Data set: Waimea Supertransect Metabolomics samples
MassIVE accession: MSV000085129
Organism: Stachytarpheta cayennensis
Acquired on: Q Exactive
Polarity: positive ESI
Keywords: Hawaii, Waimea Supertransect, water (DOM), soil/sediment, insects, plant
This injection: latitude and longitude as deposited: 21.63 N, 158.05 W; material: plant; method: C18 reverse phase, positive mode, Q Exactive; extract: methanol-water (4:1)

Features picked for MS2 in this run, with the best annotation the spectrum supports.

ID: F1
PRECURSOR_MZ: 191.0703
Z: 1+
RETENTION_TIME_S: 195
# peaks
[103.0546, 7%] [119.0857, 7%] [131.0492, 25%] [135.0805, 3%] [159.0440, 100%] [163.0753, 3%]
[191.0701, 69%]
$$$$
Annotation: The ion is C11H11O3+. Estimated probability 1.00.
Peak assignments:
  103.0546 C8H7+ (C3H4O3 lost)
  119.0857 C9H11+ (C2O3 lost)
  131.0492 C9H7O+ (C2H4O2 lost)
  159.0440 C10H7O2+ (CH4O lost)
  191.0701 precursor

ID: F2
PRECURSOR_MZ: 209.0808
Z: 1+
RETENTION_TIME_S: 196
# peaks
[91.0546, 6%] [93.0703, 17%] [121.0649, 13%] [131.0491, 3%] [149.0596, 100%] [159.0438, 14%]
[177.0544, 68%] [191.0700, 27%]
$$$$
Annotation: The ion is C11H13O4+. Estimated probability 1.00.
Peak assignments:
  91.0546 C7H7+
  93.0703 C7H9+
  121.0649 C8H9O+ (C3H4O3 lost)
  149.0596 C9H9O2+ (C2H4O2 lost)
  159.0438 C10H7O2+ (CH6O2 lost)
  177.0544 C10H9O3+ (CH4O lost)
  191.0700 C11H11O3+ (H2O lost)

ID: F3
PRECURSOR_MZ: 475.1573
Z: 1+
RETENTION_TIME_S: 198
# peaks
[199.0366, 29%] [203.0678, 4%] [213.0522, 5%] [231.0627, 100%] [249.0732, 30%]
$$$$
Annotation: The ion is C22H28NaO10+. Likely class: Prenol lipids. Estimated probability 0.98.
Peak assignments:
  199.0366 C10H8NaO3+
  213.0522 C11H10NaO3+
  231.0627 C11H12NaO4+
  249.0732 C11H14NaO5+
Chance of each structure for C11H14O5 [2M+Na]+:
  Genipin, COC(=O)C1=COC(O)C2C(CO)=CCC12, p=0.30
  none of these, p=0.70

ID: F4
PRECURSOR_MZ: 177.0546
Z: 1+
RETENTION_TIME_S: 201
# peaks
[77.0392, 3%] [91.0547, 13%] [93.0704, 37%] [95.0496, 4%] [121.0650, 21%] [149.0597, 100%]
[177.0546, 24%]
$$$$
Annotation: The ion is C10H9O3+. Estimated probability 1.00.
Peak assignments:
  91.0547 C7H7+ (C3H2O3 lost)
  93.0704 C7H9+ (C3O3 lost)
  121.0650 C8H9O+ (C2O2 lost)
  149.0597 C9H9O2+ (CO lost)
  177.0546 precursor

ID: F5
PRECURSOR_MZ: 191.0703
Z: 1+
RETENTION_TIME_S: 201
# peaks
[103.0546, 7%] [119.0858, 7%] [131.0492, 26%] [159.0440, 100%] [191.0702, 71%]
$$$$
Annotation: The ion is C11H11O3+. Estimated probability 1.00.
Peak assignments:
  103.0546 C8H7+ (C3H4O3 lost)
  119.0858 C9H11+ (C2O3 lost)
  131.0492 C9H7O+ (C2H4O2 lost)
  159.0440 C10H7O2+ (CH4O lost)
  191.0702 precursor

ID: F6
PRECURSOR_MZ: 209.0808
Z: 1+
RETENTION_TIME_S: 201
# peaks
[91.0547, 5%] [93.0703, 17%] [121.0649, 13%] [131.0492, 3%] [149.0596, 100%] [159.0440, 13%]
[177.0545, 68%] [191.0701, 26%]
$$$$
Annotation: The ion is C11H13O4+. Estimated probability 1.00.
Peak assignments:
  91.0547 C7H7+
  93.0703 C7H9+
  121.0649 C8H9O+ (C3H4O3 lost)
  149.0596 C9H9O2+ (C2H4O2 lost)
  159.0440 C10H7O2+ (CH6O2 lost)
  177.0545 C10H9O3+ (CH4O lost)
  191.0701 C11H11O3+ (H2O lost)

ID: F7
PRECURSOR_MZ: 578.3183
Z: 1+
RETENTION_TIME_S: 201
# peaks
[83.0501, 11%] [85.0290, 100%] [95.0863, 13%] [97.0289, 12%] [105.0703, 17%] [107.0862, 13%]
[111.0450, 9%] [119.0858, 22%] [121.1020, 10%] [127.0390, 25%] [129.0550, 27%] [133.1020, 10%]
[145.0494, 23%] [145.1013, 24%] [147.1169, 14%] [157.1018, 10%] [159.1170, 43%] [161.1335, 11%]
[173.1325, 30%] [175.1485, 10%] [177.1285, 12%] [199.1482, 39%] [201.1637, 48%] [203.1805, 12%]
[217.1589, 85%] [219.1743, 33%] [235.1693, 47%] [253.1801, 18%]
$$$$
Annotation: Ion C27H48NO12+, likely [M+NH4]+ of C27H44O12; structure open. Estimated probability 0.99.
Peak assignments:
  83.0501 C5H7O+
  85.0290 C4H5O2+
  95.0863 C7H11+
  97.0289 C5H5O2+
  105.0703 C8H9+
  107.0862 C8H11+
  111.0450 C6H7O2+
  119.0858 C9H11+
  121.1020 C9H13+
  127.0390 C6H7O3+
  129.0550 C6H9O3+
  133.1020 C10H13+
  145.0494 C6H9O4+
  145.1013 C11H13+
  147.1169 C11H15+
  157.1018 C12H13+
  159.1170 C12H15+
  161.1335 C12H17+
  173.1325 C13H17+
  175.1485 C13H19+
  177.1285 C12H17O+
  199.1482 C15H19+
  201.1637 C15H21+
  203.1805 C15H23+
  217.1589 C15H21O+
  219.1743 C15H23O+
  235.1693 C15H23O2+
  253.1801 C15H25O3+

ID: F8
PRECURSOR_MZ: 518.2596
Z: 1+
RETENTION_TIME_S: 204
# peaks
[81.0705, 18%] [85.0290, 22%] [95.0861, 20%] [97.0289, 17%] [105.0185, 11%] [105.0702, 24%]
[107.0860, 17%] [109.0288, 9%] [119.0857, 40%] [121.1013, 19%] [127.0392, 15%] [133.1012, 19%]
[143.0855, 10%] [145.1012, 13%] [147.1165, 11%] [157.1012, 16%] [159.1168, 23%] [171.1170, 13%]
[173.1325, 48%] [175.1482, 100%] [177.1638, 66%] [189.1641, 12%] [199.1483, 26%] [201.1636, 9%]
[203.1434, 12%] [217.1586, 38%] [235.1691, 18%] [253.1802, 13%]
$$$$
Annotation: Best ion formula, uncertain: C24H40NO11+. Estimated probability 0.59.
Peak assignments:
  81.0705 C6H9+
  85.0290 C4H5O2+
  95.0861 C7H11+
  97.0289 C5H5O2+
  105.0185 C3H5O4+
  105.0702 C8H9+
  107.0860 C8H11+
  109.0288 C6H5O2+
  119.0857 C9H11+
  121.1013 C9H13+
  127.0392 C6H7O3+
  133.1012 C10H13+
  143.0855 C11H11+
  145.1012 C11H13+
  147.1165 C11H15+
  157.1012 C12H13+
  159.1168 C12H15+
  171.1170 C13H15+
  173.1325 C13H17+
  175.1482 C13H19+
  177.1638 C13H21+
  189.1641 C14H21+
  199.1483 C15H19+
  201.1636 C15H21+
  203.1434 C14H19O+
  217.1586 C15H21O+
  235.1691 C15H23O2+
  253.1802 C15H25O3+

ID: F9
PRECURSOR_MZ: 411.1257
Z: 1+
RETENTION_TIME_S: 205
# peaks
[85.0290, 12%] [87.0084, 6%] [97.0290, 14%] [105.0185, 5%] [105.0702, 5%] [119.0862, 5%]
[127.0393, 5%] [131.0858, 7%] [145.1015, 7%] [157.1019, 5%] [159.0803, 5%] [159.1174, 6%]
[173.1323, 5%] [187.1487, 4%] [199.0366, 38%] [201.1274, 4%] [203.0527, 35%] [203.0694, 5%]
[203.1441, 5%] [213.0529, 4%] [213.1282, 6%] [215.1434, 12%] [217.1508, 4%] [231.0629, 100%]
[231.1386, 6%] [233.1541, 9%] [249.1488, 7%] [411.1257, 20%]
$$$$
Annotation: Ion C17H24NaO10+, likely [M+Na]+ of C17H24O10; structure open. Estimated probability 0.96.
Peak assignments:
  85.0290 C4H5O2+
  87.0084 C3H3O3+
  97.0290 C5H5O2+
  105.0185 C3H5O4+
  105.0702 C8H9+
  119.0862 C9H11+
  127.0393 C6H7O3+
  131.0858 C10H11+
  145.1015 C11H13+
  157.1019 C12H13+
  159.0803 C11H11O+
  159.1174 C12H15+
  173.1323 C13H17+
  187.1487 C14H19+
  199.0366 C10H8NaO3+
  201.1274 C14H17O+
  203.0527 C6H12NaO6+
  203.1441 C14H19O+
  213.0529 C11H10NaO3+
  213.1282 C15H17O+
  215.1434 C15H19O+
  231.0629 C11H12NaO4+
  231.1386 C15H19O2+
  249.1488 C15H21O3+
  411.1257 precursor
Chance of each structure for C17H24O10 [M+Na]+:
  COC(=O)C1=COC(OC2OC(CO)C(O)C(O)C2O)C2C1=CCC2(C)O, p=0.10
  none of these, p=0.90

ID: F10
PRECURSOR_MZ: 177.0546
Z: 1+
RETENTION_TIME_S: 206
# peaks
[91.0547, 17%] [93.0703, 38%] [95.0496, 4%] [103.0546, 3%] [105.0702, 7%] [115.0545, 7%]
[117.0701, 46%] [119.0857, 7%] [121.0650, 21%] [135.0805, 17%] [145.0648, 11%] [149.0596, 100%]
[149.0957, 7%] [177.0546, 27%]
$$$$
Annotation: The ion is C10H9O3+. Estimated probability 1.00.
Peak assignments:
  91.0547 C7H7+ (C3H2O3 lost)
  93.0703 C7H9+ (C3O3 lost)
  95.0496 C6H7O+ (C4H2O2 lost)
  105.0702 C8H9+ (C2O3 lost)
  115.0545 C9H7+ (CH2O3 lost)
  121.0650 C8H9O+ (C2O2 lost)
  149.0596 C9H9O2+ (CO lost)
  177.0546 precursor

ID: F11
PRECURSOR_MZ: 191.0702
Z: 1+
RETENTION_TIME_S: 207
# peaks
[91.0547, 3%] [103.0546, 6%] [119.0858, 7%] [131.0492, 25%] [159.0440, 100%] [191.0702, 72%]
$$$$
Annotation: The ion is C11H11O3+. Estimated probability 1.00.
Peak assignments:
  103.0546 C8H7+ (C3H4O3 lost)
  119.0858 C9H11+ (C2O3 lost)
  131.0492 C9H7O+ (C2H4O2 lost)
  159.0440 C10H7O2+ (CH4O lost)
  191.0702 precursor

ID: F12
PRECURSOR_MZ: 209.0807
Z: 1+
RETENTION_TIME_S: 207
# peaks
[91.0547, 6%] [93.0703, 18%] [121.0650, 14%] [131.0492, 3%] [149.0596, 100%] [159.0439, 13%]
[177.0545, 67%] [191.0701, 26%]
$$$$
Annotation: The ion is C11H13O4+. Estimated probability 1.00.
Peak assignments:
  91.0547 C7H7+
  93.0703 C7H9+
  121.0650 C8H9O+ (C3H4O3 lost)
  149.0596 C9H9O2+ (C2H4O2 lost)
  159.0439 C10H7O2+ (CH6O2 lost)
  177.0545 C10H9O3+ (CH4O lost)
  191.0701 C11H11O3+ (H2O lost)

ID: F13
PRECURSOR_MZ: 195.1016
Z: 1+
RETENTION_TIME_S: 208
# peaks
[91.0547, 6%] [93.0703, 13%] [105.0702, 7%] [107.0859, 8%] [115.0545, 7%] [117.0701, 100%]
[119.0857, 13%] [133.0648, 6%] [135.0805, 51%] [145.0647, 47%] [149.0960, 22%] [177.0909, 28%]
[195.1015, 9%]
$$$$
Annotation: The ion is C11H15O3+. Estimated probability 1.00.
Peak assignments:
  91.0547 C7H7+
  93.0703 C7H9+
  105.0702 C8H9+ (C3H6O3 lost)
  107.0859 C8H11+ (C3H4O3 lost)
  115.0545 C9H7+ (C2H8O3 lost)
  117.0701 C9H9+ (C2H6O3 lost)
  119.0857 C9H11+ (C2H4O3 lost)
  133.0648 C9H9O+ (C2H6O2 lost)
  135.0805 C9H11O+ (C2H4O2 lost)
  145.0647 C10H9O+ (CH6O2 lost)
  149.0960 C10H13O+ (CH2O2 lost)
  177.0909 C11H13O2+ (H2O lost)
  195.1015 precursor

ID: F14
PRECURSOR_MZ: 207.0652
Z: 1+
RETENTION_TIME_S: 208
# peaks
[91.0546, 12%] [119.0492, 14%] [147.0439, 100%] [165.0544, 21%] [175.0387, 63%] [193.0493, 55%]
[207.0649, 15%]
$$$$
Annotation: The ion is C11H11O4+. Estimated probability 1.00.
Peak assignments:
  91.0546 C7H7+
  119.0492 C8H7O+ (C3H4O3 lost)
  147.0439 C9H7O2+ (C2H4O2 lost)
  165.0544 C9H9O3+ (C2H2O lost)
  175.0387 C10H7O3+ (CH4O lost)
  193.0493 C10H9O4+ (CH2 lost)
  207.0649 precursor

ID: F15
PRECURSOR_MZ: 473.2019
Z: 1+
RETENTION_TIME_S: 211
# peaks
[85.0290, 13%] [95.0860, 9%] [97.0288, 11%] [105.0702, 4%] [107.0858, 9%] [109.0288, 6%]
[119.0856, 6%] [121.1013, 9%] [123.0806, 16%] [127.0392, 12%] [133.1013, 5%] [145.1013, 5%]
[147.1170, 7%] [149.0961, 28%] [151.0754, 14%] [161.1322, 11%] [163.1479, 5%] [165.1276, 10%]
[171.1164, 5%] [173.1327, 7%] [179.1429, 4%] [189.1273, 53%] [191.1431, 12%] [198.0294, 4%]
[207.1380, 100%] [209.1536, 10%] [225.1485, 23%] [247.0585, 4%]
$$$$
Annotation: Ion C22H33O11+, likely [M+H]+ of C22H32O11; structure open. Estimated probability 0.76.
Peak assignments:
  85.0290 C4H5O2+
  95.0860 C7H11+
  97.0288 C5H5O2+
  105.0702 C8H9+
  107.0858 C8H11+
  109.0288 C6H5O2+
  119.0856 C9H11+
  121.1013 C9H13+
  123.0806 C8H11O+
  127.0392 C6H7O3+
  133.1013 C10H13+
  145.1013 C11H13+
  147.1170 C11H15+
  149.0961 C10H13O+
  151.0754 C9H11O2+
  161.1322 C12H17+
  163.1479 C12H19+
  165.1276 C11H17O+
  171.1164 C13H15+
  173.1327 C13H17+
  189.1273 C13H17O+
  191.1431 C13H19O+
  207.1380 C13H19O2+
  209.1536 C13H21O2+
  225.1485 C13H21O3+

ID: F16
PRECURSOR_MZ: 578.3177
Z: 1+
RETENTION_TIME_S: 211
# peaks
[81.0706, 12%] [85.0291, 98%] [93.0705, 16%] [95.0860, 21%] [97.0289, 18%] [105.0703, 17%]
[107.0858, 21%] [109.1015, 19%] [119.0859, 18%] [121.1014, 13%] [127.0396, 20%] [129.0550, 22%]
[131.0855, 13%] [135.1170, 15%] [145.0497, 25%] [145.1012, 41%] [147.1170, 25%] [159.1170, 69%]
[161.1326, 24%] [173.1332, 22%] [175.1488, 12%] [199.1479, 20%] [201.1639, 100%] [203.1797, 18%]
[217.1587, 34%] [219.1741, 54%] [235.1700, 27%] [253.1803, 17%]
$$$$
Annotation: Ion C27H48NO12+, likely [M+NH4]+ of C27H44O12; structure open. Estimated probability 0.96.
Peak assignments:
  81.0706 C6H9+
  85.0291 C4H5O2+
  93.0705 C7H9+
  95.0860 C7H11+
  97.0289 C5H5O2+
  105.0703 C8H9+
  107.0858 C8H11+
  109.1015 C8H13+
  119.0859 C9H11+
  121.1014 C9H13+
  127.0396 C6H7O3+
  129.0550 C6H9O3+
  131.0855 C10H11+
  135.1170 C10H15+
  145.0497 C6H9O4+
  145.1012 C11H13+
  147.1170 C11H15+
  159.1170 C12H15+
  161.1326 C12H17+
  173.1332 C13H17+
  175.1488 C13H19+
  199.1479 C15H19+
  201.1639 C15H21+
  203.1797 C15H23+
  217.1587 C15H21O+
  219.1741 C15H23O+
  235.1700 C15H23O2+
  253.1803 C15H25O3+

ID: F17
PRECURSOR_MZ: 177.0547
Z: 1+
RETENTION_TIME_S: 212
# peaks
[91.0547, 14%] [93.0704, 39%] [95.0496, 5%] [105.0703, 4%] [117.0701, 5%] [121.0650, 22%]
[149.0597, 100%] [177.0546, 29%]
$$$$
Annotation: The ion is C10H9O3+. Likely class: Benzofurans. Estimated probability 1.00.
Peak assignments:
  91.0547 C7H7+ (C3H2O3 lost)
  93.0704 C7H9+ (C3O3 lost)
  95.0496 C6H7O+ (C4H2O2 lost)
  105.0703 C8H9+ (C2O3 lost)
  121.0650 C8H9O+ (C2O2 lost)
  149.0597 C9H9O2+ (CO lost)
  177.0546 precursor

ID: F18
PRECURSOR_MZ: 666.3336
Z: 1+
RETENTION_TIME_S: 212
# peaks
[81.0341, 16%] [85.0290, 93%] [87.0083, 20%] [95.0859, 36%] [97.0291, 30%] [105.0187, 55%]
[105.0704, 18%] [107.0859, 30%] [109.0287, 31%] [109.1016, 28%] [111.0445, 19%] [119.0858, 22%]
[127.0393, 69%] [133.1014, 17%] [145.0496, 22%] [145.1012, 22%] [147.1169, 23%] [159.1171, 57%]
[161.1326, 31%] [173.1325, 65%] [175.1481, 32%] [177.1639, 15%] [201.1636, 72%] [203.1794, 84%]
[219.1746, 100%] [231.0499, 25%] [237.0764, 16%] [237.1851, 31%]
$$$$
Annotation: Ion C30H52NO15+, likely [M+NH4]+ of C30H48O15; structure open. Estimated probability 0.93.
Peak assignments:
  81.0341 C5H5O+
  85.0290 C4H5O2+
  87.0083 C3H3O3+
  95.0859 C7H11+
  97.0291 C5H5O2+
  105.0187 C3H5O4+
  105.0704 C8H9+
  107.0859 C8H11+
  109.0287 C6H5O2+
  109.1016 C8H13+
  111.0445 C6H7O2+
  119.0858 C9H11+
  127.0393 C6H7O3+
  133.1014 C10H13+
  145.0496 C6H9O4+
  145.1012 C11H13+
  147.1169 C11H15+
  159.1171 C12H15+
  161.1326 C12H17+
  173.1325 C13H17+
  175.1481 C13H19+
  177.1639 C13H21+
  201.1636 C15H21+
  203.1794 C15H23+
  219.1746 C15H23O+
  231.0499 C9H11O7+
  237.0764 C12H13O5+
  237.1851 C15H25O2+

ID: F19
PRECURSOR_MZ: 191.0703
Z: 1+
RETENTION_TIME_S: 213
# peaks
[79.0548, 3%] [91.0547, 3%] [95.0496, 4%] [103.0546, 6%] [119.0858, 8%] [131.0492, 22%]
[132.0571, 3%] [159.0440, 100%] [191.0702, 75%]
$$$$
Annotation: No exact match. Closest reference: Sinapyl alcohol, COc1cc(C=CCO)cc(OC)c1O ([M+H-H2O]+ 193.0859), shifted by -2.0157 (-H2). Ion formula C11H11O3+. The scaffold is a hypothesis.
Peak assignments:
  79.0548 C6H7+
  91.0547 C7H7+
  95.0496 C6H7O+ (C5H4O2 lost)
  103.0546 C8H7+ (C3H4O3 lost)
  119.0858 C9H11+ (C2O3 lost)
  131.0492 C9H7O+ (C2H4O2 lost)
  159.0440 C10H7O2+ (CH4O lost)
  191.0702 precursor

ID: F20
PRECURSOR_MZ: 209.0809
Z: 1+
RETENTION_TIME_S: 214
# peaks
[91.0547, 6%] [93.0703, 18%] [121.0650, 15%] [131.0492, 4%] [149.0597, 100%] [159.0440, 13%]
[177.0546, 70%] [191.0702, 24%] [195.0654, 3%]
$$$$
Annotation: The ion is C11H13O4+. Estimated probability 1.00.
Peak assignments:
  91.0547 C7H7+
  93.0703 C7H9+
  121.0650 C8H9O+ (C3H4O3 lost)
  149.0597 C9H9O2+ (C2H4O2 lost)
  159.0440 C10H7O2+ (CH6O2 lost)
  177.0546 C10H9O3+ (CH4O lost)
  191.0702 C11H11O3+ (H2O lost)

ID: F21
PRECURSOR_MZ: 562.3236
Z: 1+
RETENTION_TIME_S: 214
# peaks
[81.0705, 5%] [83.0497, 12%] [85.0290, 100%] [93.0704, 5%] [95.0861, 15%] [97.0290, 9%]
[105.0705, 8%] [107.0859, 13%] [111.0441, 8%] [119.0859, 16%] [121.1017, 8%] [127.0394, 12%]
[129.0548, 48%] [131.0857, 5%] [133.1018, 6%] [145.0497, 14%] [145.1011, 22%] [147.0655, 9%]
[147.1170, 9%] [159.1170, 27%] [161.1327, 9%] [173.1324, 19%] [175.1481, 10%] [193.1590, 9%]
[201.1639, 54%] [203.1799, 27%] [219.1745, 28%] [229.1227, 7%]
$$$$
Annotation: Ion C27H48NO11+, likely [M+NH4]+ of C27H44O11; structure open. Estimated probability 0.99.
Peak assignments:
  81.0705 C6H9+
  83.0497 C5H7O+
  85.0290 C4H5O2+
  93.0704 C7H9+
  95.0861 C7H11+
  97.0290 C5H5O2+
  105.0705 C8H9+
  107.0859 C8H11+
  111.0441 C6H7O2+
  119.0859 C9H11+
  121.1017 C9H13+
  127.0394 C6H7O3+
  129.0548 C6H9O3+
  131.0857 C10H11+
  133.1018 C10H13+
  145.0497 C6H9O4+
  145.1011 C11H13+
  147.0655 C6H11O4+
  147.1170 C11H15+
  159.1170 C12H15+
  161.1327 C12H17+
  173.1324 C13H17+
  175.1481 C13H19+
  193.1590 C13H21O+
  201.1639 C15H21+
  203.1799 C15H23+
  219.1745 C15H23O+
  229.1227 C15H17O2+

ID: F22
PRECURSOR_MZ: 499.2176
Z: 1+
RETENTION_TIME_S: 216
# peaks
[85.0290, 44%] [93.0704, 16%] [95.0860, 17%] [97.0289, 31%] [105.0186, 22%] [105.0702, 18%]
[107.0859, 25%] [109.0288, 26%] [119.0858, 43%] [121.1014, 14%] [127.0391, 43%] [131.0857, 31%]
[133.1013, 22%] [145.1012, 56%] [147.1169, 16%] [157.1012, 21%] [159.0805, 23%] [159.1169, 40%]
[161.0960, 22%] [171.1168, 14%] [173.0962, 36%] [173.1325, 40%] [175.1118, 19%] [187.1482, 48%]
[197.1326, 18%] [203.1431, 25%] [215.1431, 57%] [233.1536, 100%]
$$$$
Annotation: The ion is C24H35O11+. Estimated probability 0.99.
Peak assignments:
  85.0290 C4H5O2+
  93.0704 C7H9+
  95.0860 C7H11+
  97.0289 C5H5O2+
  105.0186 C3H5O4+
  105.0702 C8H9+
  107.0859 C8H11+
  109.0288 C6H5O2+
  119.0858 C9H11+
  121.1014 C9H13+
  127.0391 C6H7O3+
  131.0857 C10H11+
  133.1013 C10H13+
  145.1012 C11H13+
  147.1169 C11H15+
  157.1012 C12H13+
  159.0805 C11H11O+
  159.1169 C12H15+
  161.0960 C11H13O+
  171.1168 C13H15+
  173.0962 C12H13O+
  173.1325 C13H17+
  175.1118 C12H15O+
  187.1482 C14H19+
  197.1326 C15H17+
  203.1431 C14H19O+
  215.1431 C15H19O+
  233.1536 C15H21O2+
